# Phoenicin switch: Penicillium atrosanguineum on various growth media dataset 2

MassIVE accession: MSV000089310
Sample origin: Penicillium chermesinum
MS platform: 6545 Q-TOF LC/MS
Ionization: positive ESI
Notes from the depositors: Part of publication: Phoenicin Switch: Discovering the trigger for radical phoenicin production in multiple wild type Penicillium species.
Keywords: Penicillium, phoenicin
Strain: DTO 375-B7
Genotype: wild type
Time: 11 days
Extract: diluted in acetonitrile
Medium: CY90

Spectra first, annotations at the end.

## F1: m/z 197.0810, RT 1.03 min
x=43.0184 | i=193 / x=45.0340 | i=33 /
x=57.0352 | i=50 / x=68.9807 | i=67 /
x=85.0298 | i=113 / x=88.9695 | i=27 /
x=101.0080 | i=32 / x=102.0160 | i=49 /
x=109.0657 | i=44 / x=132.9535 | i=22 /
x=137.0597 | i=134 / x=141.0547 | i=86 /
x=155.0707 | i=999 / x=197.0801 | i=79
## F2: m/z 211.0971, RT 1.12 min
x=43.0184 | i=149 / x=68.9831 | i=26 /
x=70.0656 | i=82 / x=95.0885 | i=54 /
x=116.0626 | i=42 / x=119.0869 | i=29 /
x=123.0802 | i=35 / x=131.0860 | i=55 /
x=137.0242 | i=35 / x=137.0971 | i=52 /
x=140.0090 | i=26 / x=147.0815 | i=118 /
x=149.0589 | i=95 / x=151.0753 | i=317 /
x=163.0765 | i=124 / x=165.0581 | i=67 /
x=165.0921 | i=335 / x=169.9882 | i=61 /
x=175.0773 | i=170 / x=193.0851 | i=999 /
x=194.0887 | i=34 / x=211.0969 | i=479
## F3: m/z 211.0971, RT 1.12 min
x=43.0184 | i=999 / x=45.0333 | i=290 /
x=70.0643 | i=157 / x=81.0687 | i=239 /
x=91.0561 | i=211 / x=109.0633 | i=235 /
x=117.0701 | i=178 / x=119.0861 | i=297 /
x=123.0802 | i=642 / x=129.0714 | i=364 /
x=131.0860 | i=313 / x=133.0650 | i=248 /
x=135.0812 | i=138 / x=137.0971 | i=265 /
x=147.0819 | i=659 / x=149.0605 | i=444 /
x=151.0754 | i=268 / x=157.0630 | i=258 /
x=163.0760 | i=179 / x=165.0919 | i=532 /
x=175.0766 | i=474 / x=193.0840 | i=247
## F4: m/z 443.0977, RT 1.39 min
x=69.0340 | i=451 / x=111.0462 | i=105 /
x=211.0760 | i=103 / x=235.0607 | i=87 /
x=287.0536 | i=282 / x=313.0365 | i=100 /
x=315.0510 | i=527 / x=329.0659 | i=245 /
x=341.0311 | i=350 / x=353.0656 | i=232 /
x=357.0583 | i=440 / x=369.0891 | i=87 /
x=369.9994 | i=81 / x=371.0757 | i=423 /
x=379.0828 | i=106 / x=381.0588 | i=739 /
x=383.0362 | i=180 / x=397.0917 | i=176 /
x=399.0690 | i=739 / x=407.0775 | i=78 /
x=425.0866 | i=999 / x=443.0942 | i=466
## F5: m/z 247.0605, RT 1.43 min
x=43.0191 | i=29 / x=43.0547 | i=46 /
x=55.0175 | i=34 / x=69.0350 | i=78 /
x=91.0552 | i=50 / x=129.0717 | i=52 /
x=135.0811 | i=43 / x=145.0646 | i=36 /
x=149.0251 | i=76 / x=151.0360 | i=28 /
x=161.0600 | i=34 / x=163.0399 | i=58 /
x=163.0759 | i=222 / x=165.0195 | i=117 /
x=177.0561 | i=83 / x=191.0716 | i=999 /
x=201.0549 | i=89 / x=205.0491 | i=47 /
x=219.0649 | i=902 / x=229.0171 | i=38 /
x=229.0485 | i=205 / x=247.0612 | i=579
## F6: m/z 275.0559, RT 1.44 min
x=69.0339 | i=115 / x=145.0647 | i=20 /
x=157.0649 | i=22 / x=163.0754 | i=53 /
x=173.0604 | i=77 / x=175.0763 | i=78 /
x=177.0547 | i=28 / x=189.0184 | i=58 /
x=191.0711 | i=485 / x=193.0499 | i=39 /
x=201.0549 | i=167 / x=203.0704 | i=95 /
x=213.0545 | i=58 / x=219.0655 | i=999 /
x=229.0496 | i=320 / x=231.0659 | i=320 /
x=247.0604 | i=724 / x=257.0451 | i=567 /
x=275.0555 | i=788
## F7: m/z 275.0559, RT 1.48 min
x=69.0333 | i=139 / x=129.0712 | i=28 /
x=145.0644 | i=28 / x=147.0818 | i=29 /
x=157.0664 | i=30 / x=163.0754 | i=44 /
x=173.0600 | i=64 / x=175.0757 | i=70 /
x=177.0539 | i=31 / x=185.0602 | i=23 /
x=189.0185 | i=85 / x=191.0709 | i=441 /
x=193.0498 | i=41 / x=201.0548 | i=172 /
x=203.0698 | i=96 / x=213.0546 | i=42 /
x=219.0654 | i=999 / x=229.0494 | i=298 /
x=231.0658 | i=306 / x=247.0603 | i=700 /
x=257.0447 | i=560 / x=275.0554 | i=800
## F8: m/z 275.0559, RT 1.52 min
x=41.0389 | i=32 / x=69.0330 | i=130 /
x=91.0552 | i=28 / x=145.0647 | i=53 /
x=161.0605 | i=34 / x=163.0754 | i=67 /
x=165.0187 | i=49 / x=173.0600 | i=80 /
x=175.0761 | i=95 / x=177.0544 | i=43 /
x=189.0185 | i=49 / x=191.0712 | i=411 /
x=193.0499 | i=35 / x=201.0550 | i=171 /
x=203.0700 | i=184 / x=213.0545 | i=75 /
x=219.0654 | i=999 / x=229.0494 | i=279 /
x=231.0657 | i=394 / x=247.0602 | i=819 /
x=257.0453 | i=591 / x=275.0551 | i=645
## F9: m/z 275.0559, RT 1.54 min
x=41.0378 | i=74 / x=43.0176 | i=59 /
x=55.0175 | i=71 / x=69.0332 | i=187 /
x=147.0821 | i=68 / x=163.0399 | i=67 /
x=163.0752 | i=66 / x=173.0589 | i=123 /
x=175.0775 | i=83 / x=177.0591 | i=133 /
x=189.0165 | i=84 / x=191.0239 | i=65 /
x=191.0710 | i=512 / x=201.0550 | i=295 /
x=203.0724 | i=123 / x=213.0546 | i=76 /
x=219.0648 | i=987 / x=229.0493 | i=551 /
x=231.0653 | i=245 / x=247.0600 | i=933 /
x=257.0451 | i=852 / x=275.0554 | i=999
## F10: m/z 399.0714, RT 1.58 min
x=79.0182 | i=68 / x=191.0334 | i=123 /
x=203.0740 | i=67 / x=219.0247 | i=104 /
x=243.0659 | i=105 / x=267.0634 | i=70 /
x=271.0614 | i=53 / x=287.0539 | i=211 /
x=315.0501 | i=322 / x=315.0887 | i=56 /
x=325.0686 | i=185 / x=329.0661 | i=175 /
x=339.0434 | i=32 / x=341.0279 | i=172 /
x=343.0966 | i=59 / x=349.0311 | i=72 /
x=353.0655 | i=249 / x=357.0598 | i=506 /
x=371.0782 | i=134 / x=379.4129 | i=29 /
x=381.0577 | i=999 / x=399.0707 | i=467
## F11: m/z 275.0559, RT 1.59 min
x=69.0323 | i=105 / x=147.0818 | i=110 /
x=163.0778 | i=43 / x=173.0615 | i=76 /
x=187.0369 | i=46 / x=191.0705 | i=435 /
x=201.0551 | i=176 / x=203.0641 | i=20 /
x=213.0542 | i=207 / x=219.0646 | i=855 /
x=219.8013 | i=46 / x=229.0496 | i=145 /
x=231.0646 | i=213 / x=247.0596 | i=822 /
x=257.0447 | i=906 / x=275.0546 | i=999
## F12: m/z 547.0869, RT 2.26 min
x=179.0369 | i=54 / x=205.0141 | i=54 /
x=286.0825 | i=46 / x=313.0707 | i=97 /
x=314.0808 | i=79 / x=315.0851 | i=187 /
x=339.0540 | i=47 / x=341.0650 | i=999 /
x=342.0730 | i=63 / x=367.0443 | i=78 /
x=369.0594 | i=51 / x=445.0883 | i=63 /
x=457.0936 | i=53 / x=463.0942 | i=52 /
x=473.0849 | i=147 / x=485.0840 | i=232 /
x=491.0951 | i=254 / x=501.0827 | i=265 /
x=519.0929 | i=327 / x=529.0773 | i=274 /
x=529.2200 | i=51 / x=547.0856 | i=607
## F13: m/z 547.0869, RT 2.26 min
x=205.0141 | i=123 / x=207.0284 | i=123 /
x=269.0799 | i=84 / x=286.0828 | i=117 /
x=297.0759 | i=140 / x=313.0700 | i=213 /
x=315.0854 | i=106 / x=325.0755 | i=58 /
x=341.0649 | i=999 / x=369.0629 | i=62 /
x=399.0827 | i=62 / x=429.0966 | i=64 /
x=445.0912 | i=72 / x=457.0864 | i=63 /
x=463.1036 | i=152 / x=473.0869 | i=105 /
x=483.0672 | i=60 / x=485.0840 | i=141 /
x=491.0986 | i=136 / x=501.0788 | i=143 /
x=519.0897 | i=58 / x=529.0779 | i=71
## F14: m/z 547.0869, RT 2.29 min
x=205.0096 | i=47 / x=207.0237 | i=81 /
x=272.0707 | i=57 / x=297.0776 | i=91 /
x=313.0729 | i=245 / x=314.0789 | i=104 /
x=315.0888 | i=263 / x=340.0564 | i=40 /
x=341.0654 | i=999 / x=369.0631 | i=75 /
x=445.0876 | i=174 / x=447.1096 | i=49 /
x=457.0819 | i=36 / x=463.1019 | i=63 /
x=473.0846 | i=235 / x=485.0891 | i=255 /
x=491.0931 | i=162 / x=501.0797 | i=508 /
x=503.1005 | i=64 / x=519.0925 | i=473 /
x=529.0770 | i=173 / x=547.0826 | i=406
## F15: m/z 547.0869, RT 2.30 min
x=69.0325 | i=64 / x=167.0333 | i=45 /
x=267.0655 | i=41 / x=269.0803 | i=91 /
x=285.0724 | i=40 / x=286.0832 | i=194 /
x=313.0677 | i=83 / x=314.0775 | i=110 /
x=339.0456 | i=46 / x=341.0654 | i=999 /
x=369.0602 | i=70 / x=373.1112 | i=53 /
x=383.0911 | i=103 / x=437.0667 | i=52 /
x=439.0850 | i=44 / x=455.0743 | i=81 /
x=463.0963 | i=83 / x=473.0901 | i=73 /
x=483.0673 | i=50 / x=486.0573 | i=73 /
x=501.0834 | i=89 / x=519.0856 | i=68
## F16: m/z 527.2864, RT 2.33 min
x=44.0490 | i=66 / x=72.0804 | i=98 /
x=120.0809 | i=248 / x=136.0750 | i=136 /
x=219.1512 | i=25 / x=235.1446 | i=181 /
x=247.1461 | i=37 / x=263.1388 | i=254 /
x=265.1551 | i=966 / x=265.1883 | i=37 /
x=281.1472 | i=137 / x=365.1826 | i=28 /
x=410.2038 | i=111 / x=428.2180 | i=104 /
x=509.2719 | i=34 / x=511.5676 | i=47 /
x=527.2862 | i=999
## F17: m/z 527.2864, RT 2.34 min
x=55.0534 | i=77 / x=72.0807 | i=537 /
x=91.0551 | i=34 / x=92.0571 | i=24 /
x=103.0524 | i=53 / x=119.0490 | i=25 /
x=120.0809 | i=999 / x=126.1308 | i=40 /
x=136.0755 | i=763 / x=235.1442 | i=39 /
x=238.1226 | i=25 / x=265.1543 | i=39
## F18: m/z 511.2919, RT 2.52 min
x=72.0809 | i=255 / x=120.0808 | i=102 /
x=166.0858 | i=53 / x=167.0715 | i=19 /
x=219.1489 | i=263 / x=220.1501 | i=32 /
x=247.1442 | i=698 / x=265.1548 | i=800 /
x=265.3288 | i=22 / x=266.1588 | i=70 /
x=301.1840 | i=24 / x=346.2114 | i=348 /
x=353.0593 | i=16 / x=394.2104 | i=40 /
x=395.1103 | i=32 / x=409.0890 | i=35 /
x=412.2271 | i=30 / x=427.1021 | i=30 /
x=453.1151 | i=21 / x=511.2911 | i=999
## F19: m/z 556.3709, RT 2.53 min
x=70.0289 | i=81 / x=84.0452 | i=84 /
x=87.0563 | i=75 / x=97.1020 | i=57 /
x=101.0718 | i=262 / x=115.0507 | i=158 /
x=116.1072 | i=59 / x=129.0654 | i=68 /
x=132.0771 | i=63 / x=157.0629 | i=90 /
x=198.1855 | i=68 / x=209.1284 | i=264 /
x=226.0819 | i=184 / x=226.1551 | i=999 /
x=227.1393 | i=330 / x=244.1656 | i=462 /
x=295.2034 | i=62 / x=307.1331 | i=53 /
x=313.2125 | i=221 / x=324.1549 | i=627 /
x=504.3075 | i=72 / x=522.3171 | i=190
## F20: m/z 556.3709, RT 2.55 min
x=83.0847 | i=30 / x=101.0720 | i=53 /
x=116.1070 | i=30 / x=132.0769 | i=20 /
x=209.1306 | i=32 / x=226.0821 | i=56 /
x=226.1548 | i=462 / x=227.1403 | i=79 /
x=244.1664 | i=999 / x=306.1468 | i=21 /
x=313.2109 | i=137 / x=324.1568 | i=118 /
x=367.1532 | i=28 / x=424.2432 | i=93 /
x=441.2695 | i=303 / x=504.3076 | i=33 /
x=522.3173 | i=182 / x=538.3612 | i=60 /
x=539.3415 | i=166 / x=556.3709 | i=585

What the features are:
F1 (197.0810): C10H13O4+; most likely C10H12O4 as [M+H]+. No structure assigned.
Ranked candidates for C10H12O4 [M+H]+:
  Cantharidin, CC12C(=O)OC(=O)C1(C)C1CCC2O1 31%
  Decarestrictine F, CC1CC2OC2C=CC(=O)CC(=O)O1 4%
  2,2-diacetylcyclohexane-1,4-dione, CC(=O)C1(C(C)=O)CC(=O)CCC1=O 4%
  something else 61%
Peak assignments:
  43.0184: C2H3O+
  57.0352: C3H5O+
  85.0298: C4H5O2+
  109.0657: C7H9O+ loss of C3H4O3
  137.0597: C8H9O2+ loss of C2H4O2
  141.0547: C7H9O3+ loss of C3H4O
  155.0707: C8H11O3+ loss of C2H2O
  197.0801: C10H13O4+ precursor
F2 (211.0971): C11H15O4+; most likely C11H14O4 as [M+H]+. No structure assigned.
Peak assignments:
  43.0184: C2H3O+
  131.0860: C10H11+ loss of CH4O4
  137.0971: C9H13O+ loss of C2H2O3
  147.0815: C10H11O+ loss of CH2O2 + H2O
  149.0589: C9H9O2+ loss of C2H6O2
  151.0753: C9H11O2+ loss of C2H4O2
  163.0765: C10H11O2+ loss of CH4O2
  165.0921: C10H13O2+ loss of CH2O2
  193.0851: C11H13O3+ loss of H2O
  211.0969: C11H15O4+ precursor
F3 (211.0971): C11H15O4+ fits the precursor and fragments; [M+H]+ of C11H14O4. Structure not assigned.
Peak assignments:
  43.0184: C2H3O+
  45.0333: C2H5O+
  81.0687: C6H9+
  109.0633: C7H9O+
  117.0701: C9H9+ loss of C2H6O4
  119.0861: C9H11+ loss of C2H4O4
  123.0802: C8H11O+ loss of C3H4O3
  129.0714: C10H9+ loss of CH6O4
  131.0860: C10H11+ loss of CH4O4
  133.0650: C9H9O+ loss of C2H6O3
  135.0812: C9H11O+ loss of C2H4O3
  137.0971: C9H13O+ loss of C2H2O3
  147.0819: C10H11O+ loss of CH2O2 + H2O
  149.0605: C9H9O2+ loss of C2H6O2
  151.0754: C9H11O2+ loss of C2H4O2
  157.0630: C11H9O+ loss of 3 H2O
  163.0760: C10H11O2+ loss of CH4O2
  165.0919: C10H13O2+ loss of CH2O2
  175.0766: C11H11O2+ loss of 2 H2O
  193.0840: C11H13O3+ loss of H2O
F4 (443.0977): C22H19O10+; most likely C22H18O10 as [M+H]+. No structure assigned.
Peak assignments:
  69.0340: C4H5O+
  211.0760: C14H11O2+
  235.0607: C12H11O5+
  287.0536: C15H11O6+
  313.0365: C16H9O7+
  315.0510: C16H11O7+
  329.0659: C17H13O7+
  341.0311: C17H9O8+
  353.0656: C19H13O7+ loss of C3H6O3
  357.0583: C18H13O8+ loss of C4H6O2
  371.0757: C19H15O8+ loss of C3H4O2
  379.0828: C21H15O7+ loss of CH2O2 + H2O
  381.0588: C20H13O8+ loss of C2H6O2
  383.0362: C19H11O9+ loss of C3H8O
  397.0917: C21H17O8+ loss of CH2O2
  399.0690: C20H15O9+ loss of C2H4O
  407.0775: C22H15O8+ loss of 2 H2O
  425.0866: C22H17O9+ loss of H2O
  443.0942: C22H19O10+ precursor
F5 (247.0605): Ion formula C13H11O5+; adduct and structure open.
Peak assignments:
  69.0350: C4H5O+
  91.0552: C7H7+
  163.0399: C9H7O3+ loss of C4H4O2
  163.0759: C10H11O2+ loss of C3O3
  165.0195: C8H5O4+ loss of C5H6O
  177.0561: C10H9O3+ loss of C3H2O2
  191.0716: C11H11O3+ loss of C2O2
  201.0549: C12H9O3+ loss of CH2O2
  205.0491: C11H9O4+ loss of C2H2O
  219.0649: C12H11O4+ loss of CO
  229.0485: C13H9O4+ loss of H2O
  247.0612: C13H11O5+ precursor
F6 (275.0559): C14H11O6+; most likely C14H10O6 as [M+H]+. No structure assigned.
Ranked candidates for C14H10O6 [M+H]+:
  3,4,8,9-tetrahydroxy-1-methylbenzo[c]chromen-6-one, Cc1cc(O)c(O)c2oc(=O)c3cc(O)c(O)cc3c12 6%
  3,4,9,10-tetrahydroxy-8-methylbenzo[c]chromen-6-one, Cc1cc2c(=O)oc3c(O)c(O)ccc3c2c(O)c1O 4%
  1,2,3-trihydroxy-6-methoxyxanthen-9-one, COc1ccc2c(=O)c3c(O)c(O)c(O)cc3oc2c1 4%
  something else 86%
Peak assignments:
  69.0339: C4H5O+
  173.0604: C11H9O2+
  175.0763: C11H11O2+ loss of C3O4
  191.0711: C11H11O3+ loss of C3O3
  201.0549: C12H9O3+ loss of C2H2O3
  203.0704: C12H11O3+ loss of C2O3
  213.0545: C13H9O3+ loss of CH2O3
  219.0655: C12H11O4+ loss of C2O2
  229.0496: C13H9O4+ loss of CH2O2
  231.0659: C13H11O4+ loss of CO2
  247.0604: C13H11O5+ loss of CO
  257.0451: C14H9O5+ loss of H2O
  275.0555: C14H11O6+ precursor
F7 (275.0559): Ion formula probably C14H11O6+.
Peak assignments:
  69.0333: C4H5O+
  173.0600: C11H9O2+
  175.0757: C11H11O2+ loss of C3O4
  191.0709: C11H11O3+ loss of C3O3
  193.0498: C10H9O4+ loss of C4H2O2
  201.0548: C12H9O3+ loss of C2H2O3
  203.0698: C12H11O3+ loss of C2O3
  213.0546: C13H9O3+ loss of CH2O3
  219.0654: C12H11O4+ loss of C2O2
  229.0494: C13H9O4+ loss of CH2O2
  231.0658: C13H11O4+ loss of CO2
  247.0603: C13H11O5+ loss of CO
  257.0447: C14H9O5+ loss of H2O
  275.0554: C14H11O6+ precursor
F8 (275.0559): Ion formula probably C14H11O6+.
Peak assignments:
  69.0330: C4H5O+
  145.0647: C10H9O+
  165.0187: C8H5O4+
  173.0600: C11H9O2+
  175.0761: C11H11O2+ loss of C3O4
  177.0544: C10H9O3+ loss of C4H2O3
  191.0712: C11H11O3+ loss of C3O3
  201.0550: C12H9O3+ loss of C2H2O3
  203.0700: C12H11O3+ loss of C2O3
  213.0545: C13H9O3+ loss of CH2O3
  219.0654: C12H11O4+ loss of C2O2
  229.0494: C13H9O4+ loss of CH2O2
  231.0657: C13H11O4+ loss of CO2
  247.0602: C13H11O5+ loss of CO
  257.0453: C14H9O5+ loss of H2O
  275.0551: C14H11O6+ precursor
F9 (275.0559): Ion formula probably C14H11O6+.
Peak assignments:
  41.0378: C3H5+
  43.0176: C2H3O+
  55.0175: C3H3O+
  69.0332: C4H5O+
  163.0399: C9H7O3+
  173.0589: C11H9O2+
  191.0710: C11H11O3+ loss of C3O3
  201.0550: C12H9O3+ loss of C2H2O3
  213.0546: C13H9O3+ loss of CH2O3
  219.0648: C12H11O4+ loss of C2O2
  229.0493: C13H9O4+ loss of CH2O2
  231.0653: C13H11O4+ loss of CO2
  247.0600: C13H11O5+ loss of CO
  257.0451: C14H9O5+ loss of H2O
  275.0554: C14H11O6+ precursor
F10 (399.0714): C20H15O9+; most likely C20H14O9 as [M+H]+. No structure assigned.
Peak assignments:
  79.0182: C5H3O+
  191.0334: C10H7O4+
  243.0659: C14H11O4+
  267.0634: C16H11O4+
  271.0614: C15H11O5+
  287.0539: C15H11O6+
  315.0501: C16H11O7+ loss of C4H4O2
  315.0887: C17H15O6+ loss of C3O3
  325.0686: C18H13O6+ loss of C2H2O3
  329.0661: C17H13O7+ loss of C3H2O2
  341.0279: C17H9O8+ loss of C3H6O
  353.0655: C19H13O7+ loss of CH2O2
  357.0598: C18H13O8+ loss of C2H2O
  371.0782: C19H15O8+ loss of CO
  381.0577: C20H13O8+ loss of H2O
  399.0707: C20H15O9+ precursor
F11 (275.0559): C14H11O6+; most likely C14H10O6 as [M+H]+. No structure assigned.
Ranked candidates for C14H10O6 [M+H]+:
  3,4,8,9-tetrahydroxy-1-methylbenzo[c]chromen-6-one, Cc1cc(O)c(O)c2oc(=O)c3cc(O)c(O)cc3c12 6%
  3,4,9,10-tetrahydroxy-8-methylbenzo[c]chromen-6-one, Cc1cc2c(=O)oc3c(O)c(O)ccc3c2c(O)c1O 4%
  1,2,3-trihydroxy-6-methoxyxanthen-9-one, COc1ccc2c(=O)c3c(O)c(O)c(O)cc3oc2c1 4%
  something else 86%
Peak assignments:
  69.0323: C4H5O+
  187.0369: C11H7O3+ loss of C3H4O3
  191.0705: C11H11O3+ loss of C3O3
  201.0551: C12H9O3+ loss of C2H2O3
  213.0542: C13H9O3+ loss of CH2O3
  219.0646: C12H11O4+ loss of C2O2
  229.0496: C13H9O4+ loss of CH2O2
  231.0646: C13H11O4+ loss of CO2
  247.0596: C13H11O5+ loss of CO
  257.0447: C14H9O5+ loss of H2O
  275.0546: C14H11O6+ precursor
F12 (547.0869): C28H19O12+; most likely C28H18O12 as [M+H]+. No structure assigned.
Ranked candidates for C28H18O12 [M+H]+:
  CC1Cc2cc(O)c3c(c2C(=O)O1)C(=O)C(O)=C(C1=C(O)C(=O)c2c(c(O)cc4c2C(=O)OC(C)C4)C1=O)C3=O 21%
  Bisnorxanthomegnin, CC1Cc2cc3c(c(O)c2C(=O)O1)C(O)=C(C1=C(O)c2c(cc4c(c2O)C(=O)OC(C)C4)C(=O)C1=O)C(=O)C3=O 16%
  O=C1C=C(O)C(=C2C(=O)C(c3c(O)cc(O)c(-c4cc(O)cc(O)c4)c3O)=C2O)C(O)=C1c1cc(O)cc(O)c1 9%
  something else 54%
Peak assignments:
  313.0707: C17H13O6+
  341.0650: C18H13O7+
  367.0443: C19H11O8+
  369.0594: C19H13O8+
  445.0883: C25H17O8+
  457.0936: C26H17O8+ loss of C2H2O4
  473.0849: C26H17O9+ loss of C2H2O3
  485.0840: C27H17O9+ loss of CH2O3
  491.0951: C26H19O10+ loss of C2O2
  501.0827: C27H17O10+ loss of CH2O2
  519.0929: C27H19O11+ loss of CO
  529.0773: C28H17O11+ loss of H2O
  547.0856: C28H19O12+ precursor
F13 (547.0869): C28H19O12+; most likely C28H18O12 as [M+H]+. No structure assigned.
Peak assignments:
  207.0284: C10H7O5+
  269.0799: C16H13O4+
  297.0759: C17H13O5+
  313.0700: C17H13O6+
  341.0649: C18H13O7+
  369.0629: C19H13O8+
  399.0827: C24H15O6+
  429.0966: C25H17O7+
  445.0912: C25H17O8+
  457.0864: C26H17O8+ loss of C2H2O4
  463.1036: C25H19O9+ loss of C3O3
  473.0869: C26H17O9+ loss of C2H2O3
  483.0672: C27H15O9+ loss of CH2O2 + H2O
  485.0840: C27H17O9+ loss of CH2O3
  491.0986: C26H19O10+ loss of C2O2
  501.0788: C27H17O10+ loss of CH2O2
  519.0897: C27H19O11+ loss of CO
  529.0779: C28H17O11+ loss of H2O
F14 (547.0869): C28H19O12+; most likely C28H18O12 as [M+H]+. No structure assigned.
Ranked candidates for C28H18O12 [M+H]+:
  CC1Cc2cc(O)c3c(c2C(=O)O1)C(=O)C(O)=C(C1=C(O)C(=O)c2c(c(O)cc4c2C(=O)OC(C)C4)C1=O)C3=O 21%
  Bisnorxanthomegnin, CC1Cc2cc3c(c(O)c2C(=O)O1)C(O)=C(C1=C(O)c2c(cc4c(c2O)C(=O)OC(C)C4)C(=O)C1=O)C(=O)C3=O 16%
  O=C1C=C(O)C(=C2C(=O)C(c3c(O)cc(O)c(-c4cc(O)cc(O)c4)c3O)=C2O)C(O)=C1c1cc(O)cc(O)c1 9%
  something else 54%
Peak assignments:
  313.0729: C17H13O6+
  341.0654: C18H13O7+
  369.0631: C19H13O8+
  445.0876: C25H17O8+
  447.1096: C25H19O8+ loss of C3O4
  463.1019: C25H19O9+ loss of C3O3
  473.0846: C26H17O9+ loss of C2H2O3
  485.0891: C27H17O9+ loss of CH2O3
  491.0931: C26H19O10+ loss of C2O2
  501.0797: C27H17O10+ loss of CH2O2
  503.1005: C27H19O10+ loss of CO2
  519.0925: C27H19O11+ loss of CO
  529.0770: C28H17O11+ loss of H2O
  547.0826: C28H19O12+ precursor
F15 (547.0869): C28H19O12+; most likely C28H18O12 as [M+H]+. No structure assigned.
Peak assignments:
  69.0325: C4H5O+
  167.0333: C8H7O4+
  267.0655: C16H11O4+
  269.0803: C16H13O4+
  341.0654: C18H13O7+
  369.0602: C19H13O8+
  383.0911: C24H15O5+
  439.0850: C26H15O7+
  455.0743: C26H15O8+ loss of C2H4O4
  463.0963: C25H19O9+ loss of C3O3
  473.0901: C26H17O9+ loss of C2H2O3
  483.0673: C27H15O9+ loss of CH2O2 + H2O
  501.0834: C27H17O10+ loss of CH2O2
  519.0856: C27H19O11+ loss of CO
F16 (527.2864): C28H39N4O6+; most likely C28H38N4O6 as [M+H]+. No structure assigned.
Ranked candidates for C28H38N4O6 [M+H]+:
  CC(C)C(N)C(=O)NC(Cc1ccc(O)cc1)C(=O)NC(Cc1ccccc1)C(=O)NC(C(=O)O)C(C)C (in silico) 18%
  something else 82%
Peak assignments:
  44.0490: C2H6N+
  72.0804: C4H10N+
  120.0809: C8H10N+
  136.0750: C8H10NO+
  235.1446: C13H19N2O2+
  263.1388: C14H19N2O3+
  410.2038: C23H28N3O4+
  428.2180: C23H30N3O5+ loss of C5H9NO
  527.2862: C28H39N4O6+ precursor
F17 (527.2864): Ion formula C28H39N4O6+; adduct and structure open. Likely class: Polypeptides.
Peak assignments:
  55.0534: C4H7+
  72.0807: C4H10N+
  103.0524: C8H7+
  120.0809: C8H10N+
  136.0755: C8H10NO+
F18 (511.2919): C28H39N4O5+; most likely C28H38N4O5 as [M+H]+. No structure assigned.
Ranked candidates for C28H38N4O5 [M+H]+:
  Bilaid A, CC(C)C(NC(=O)C(N)Cc1ccccc1)C(=O)NC(C(=O)NC(Cc1ccccc1)C(=O)O)C(C)C 44%
  CC(C)C(N)C(=O)NC(Cc1ccccc1)C(=O)NC(C(=O)NC(Cc1ccccc1)C(=O)O)C(C)C (in silico) 3%
  something else 53%
Peak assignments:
  72.0809: C4H10N+
  120.0808: C8H10N+
  166.0858: C9H12NO2+
  219.1489: C13H19N2O+
  247.1442: C14H19N2O2+
  265.1548: C14H21N2O3+
  346.2114: C19H28N3O3+
  394.2104: C23H28N3O3+
  511.2911: C28H39N4O5+ precursor
F19 (556.3709): C27H50N5O7+; most likely C27H49N5O7 as [M+H]+. No structure assigned. Likely class: Carboxylic acids and derivatives.
Ranked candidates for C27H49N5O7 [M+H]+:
  CCCCCCCCCC(O)CC(=O)NC(CC(N)=O)C(=O)NC(CCC(N)=O)C(=O)NC(C=O)CC(C)C 46%
  CC(C)CC(C=O)NC(=O)C(CCC(N)=O)NC(=O)C(CC(N)=O)NC(=O)CCCCCCCCCCCO 7%
  CCCCCCCCCCC(O)C(=O)NC(CC(N)=O)C(=O)NC(CCC(N)=O)C(=O)NC(C=O)CC(C)C 5%
  something else 42%
Peak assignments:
  70.0289: C3H4NO+
  84.0452: C4H6NO+
  87.0563: C3H7N2O+
  97.1020: C7H13+
  101.0718: C4H9N2O+
  115.0507: C4H7N2O2+
  116.1072: C6H14NO+
  129.0654: C5H9N2O2+
  132.0771: C4H10N3O2+
  198.1855: C12H24NO+
  209.1284: C11H17N2O2+
  226.0819: C9H12N3O4+
  226.1551: C11H20N3O2+
  227.1393: C11H19N2O3+
  244.1656: C11H22N3O3+
  313.2125: C16H29N2O4+
  324.1549: C15H22N3O5+
F20 (556.3709): C27H50N5O7+; most likely C27H49N5O7 as [M+H]+. No structure assigned. Likely class: Carboxylic acids and derivatives.
Ranked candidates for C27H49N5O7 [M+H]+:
  CCCCCCCCCC(O)CC(=O)NC(CC(N)=O)C(=O)NC(CCC(N)=O)C(=O)NC(C=O)CC(C)C 40%
  CC(C)CC(C=O)NC(=O)C(CCC(N)=O)NC(=O)C(CC(N)=O)NC(=O)CCCCCCCCCCCO 10%
  CCCCCCCCCCC(O)C(=O)NC(CC(N)=O)C(=O)NC(CCC(N)=O)C(=O)NC(C=O)CC(C)C 5%
  something else 45%
Peak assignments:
  101.0720: C4H9N2O+
  226.0821: C9H12N3O4+
  226.1548: C11H20N3O2+
  324.1568: C15H22N3O5+
  424.2432: C21H34N3O6+
  538.3612: C27H48N5O6+ loss of H2O
  539.3415: C27H47N4O7+ loss of NH3
  556.3709: C27H50N5O7+ precursor
